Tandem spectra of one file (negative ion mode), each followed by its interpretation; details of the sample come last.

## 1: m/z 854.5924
(794.569; 67) C45H81NO8P- (loss of C2H4O2),
(567.860; 12),
(543.363; 11),
(303.233; 100) C20H31O2-,
(301.235; 28),
(283.263; 26) C18H35O2-,
(231.245; 10),
(168.043; 12) C4H11NO4P-,
(89.080; 10)
-> Head-group and chain ions give phosphatidylcholine: PC 18:0_20:4, C46H84NO8P, [M+HCOO]-. Retention 22.5 min. Energy setting: 25.

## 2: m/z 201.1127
(201.112; 100) C10H17O4- precursor,
(183.102; 17) C10H15O3- (loss of H2O),
(157.086; 9) C8H13O3- (loss of C2H4O),
(139.112; 23) C9H15O- (loss of CH2O3),
(139.076; 8) C8H11O2- (loss of C2H6O2),
(83.049; 5)
-> Ion C10H17O4-, likely [M-H]- of C10H18O4; structure open. (p = 0.90). Retention 22.5 min. Energy setting: 25.
Chance of each structure for C10H18O4 [M-H]-: Sebacic acid, O=C(O)CCCCCCCCC(=O)O, p=0.17; something else, p=0.83

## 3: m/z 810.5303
(777.490; 35),
(723.493; 62),
(419.257; 63) C21H40O6P-,
(301.210; 100),
(283.264; 48) C18H35O2-,
(212.828; 28),
(152.995; 34) C3H6O5P-
-> The ion is C44H77NO10P-. Likely class: Glycerophospholipids. (p = 0.99). Retention 22.5 min. Energy setting: 25.

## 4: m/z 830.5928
(770.569; 60) C43H81NO8P- (loss of C2H4O2),
(704.154; 12),
(389.360; 9),
(301.226; 17),
(283.264; 26) C18H35O2-,
(279.233; 100) C18H31O2-,
(228.903; 14),
(197.244; 9)
-> Fragments are those of a phosphatidylcholine. Mass fits PC 18:0_18:2, C44H84NO8P, as [M+HCOO]-. Chain lengths come from the fragments; sn-positions and double-bond positions are open. Retention 22.5 min. Energy setting: 25.

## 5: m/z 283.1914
(283.193; 100) C16H27O4- precursor,
(265.181; 35) C16H25O3- (loss of H2O),
(223.857; 13),
(177.850; 11),
(170.166; 10)
-> The ion is C16H27O4-. (p = 0.92). Retention 22.5 min. Energy setting: 25.

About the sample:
Species: Mus musculus
Instrument: Thermo Q Exactive Plus Orbitrap
Method: negative mode, reversed phase C18
Time: 3 h NAC
Treatment: 24 h fasting then N-acetylcysteine
Genotype: wild type
Material: liver
Run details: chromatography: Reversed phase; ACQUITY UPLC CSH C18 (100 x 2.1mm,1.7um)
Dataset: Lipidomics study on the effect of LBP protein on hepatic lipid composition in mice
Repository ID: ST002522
